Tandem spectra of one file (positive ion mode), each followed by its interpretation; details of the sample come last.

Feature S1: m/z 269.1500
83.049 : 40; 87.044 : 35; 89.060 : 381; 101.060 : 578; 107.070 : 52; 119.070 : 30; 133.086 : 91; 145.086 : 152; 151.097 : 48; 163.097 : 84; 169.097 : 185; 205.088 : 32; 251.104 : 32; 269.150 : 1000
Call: Best ion formula, uncertain: C13H21N2O4+. Eluted at 2.1 min.
Peak formulas, by exact mass: 269.150: C13H21N2O4+ (precursor); 169.097: C8H13N2O2+; 163.097: C7H15O4+; 151.097: C6H15O4+; 145.086: C7H13O3+; 119.070: C5H11O3+; 107.070: C4H11O3+; 101.060: C5H9O2+; 89.060: C4H9O2+; 87.044: C4H7O2+; 83.049: C5H7O+

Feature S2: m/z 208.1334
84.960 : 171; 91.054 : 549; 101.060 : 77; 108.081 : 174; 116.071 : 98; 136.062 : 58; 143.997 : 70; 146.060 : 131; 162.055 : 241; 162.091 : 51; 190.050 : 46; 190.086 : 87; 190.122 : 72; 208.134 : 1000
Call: Ion formula C12H18NO2+; adduct and structure open. Eluted at 2.1 min.
Peak formulas, by exact mass: 208.134: C12H18NO2+ (precursor); 190.122: C12H16NO+; 162.091: C10H12NO+; 146.060: C9H8NO+; 116.071: C5H10NO2+; 108.081: C7H10N+; 101.060: C5H9O2+; 91.054: C7H7+

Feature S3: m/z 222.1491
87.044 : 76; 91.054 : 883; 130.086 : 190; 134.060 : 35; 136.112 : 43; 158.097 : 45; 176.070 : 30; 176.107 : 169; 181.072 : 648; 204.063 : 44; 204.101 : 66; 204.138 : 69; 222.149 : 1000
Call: Ion formula C13H20NO2+; adduct and structure open. Eluted at 2.1 min.
Peak formulas, by exact mass: 222.149: C13H20NO2+ (precursor); 204.138: C13H18NO+; 176.107: C11H14NO+; 158.097: C11H12N+; 136.112: C9H14N+; 130.086: C6H12NO2+; 91.054: C7H7+; 87.044: C4H7O2+

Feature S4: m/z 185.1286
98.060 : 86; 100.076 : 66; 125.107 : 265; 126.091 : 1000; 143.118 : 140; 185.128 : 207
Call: Ion formula C9H17N2O2+; adduct and structure open. Eluted at 2.1 min.
Peak formulas, by exact mass: 185.128: C9H17N2O2+ (precursor); 143.118: C7H15N2O+; 126.091: C7H12NO+; 125.107: C7H13N2+; 100.076: C5H10NO+; 98.060: C5H8NO+

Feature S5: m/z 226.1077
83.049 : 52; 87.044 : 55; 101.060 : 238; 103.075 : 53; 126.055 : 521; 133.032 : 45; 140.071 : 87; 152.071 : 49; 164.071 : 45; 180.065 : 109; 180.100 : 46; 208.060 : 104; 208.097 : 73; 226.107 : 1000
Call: Ion C11H16NO4+, likely [M+H]+ of C11H15NO4; structure open. Eluted at 2.2 min.
Peak formulas, by exact mass: 226.107: C11H16NO4+ (precursor); 208.097: C11H14NO3+; 180.065: C9H10NO3+; 164.071: C9H10NO2+; 152.071: C8H10NO2+; 140.071: C7H10NO2+; 126.055: C6H8NO2+; 103.075: C5H11O2+; 101.060: C5H9O2+; 87.044: C4H7O2+; 83.049: C5H7O+

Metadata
Source given for the study: environmental samples
MS platform: Q Exactive
Sample: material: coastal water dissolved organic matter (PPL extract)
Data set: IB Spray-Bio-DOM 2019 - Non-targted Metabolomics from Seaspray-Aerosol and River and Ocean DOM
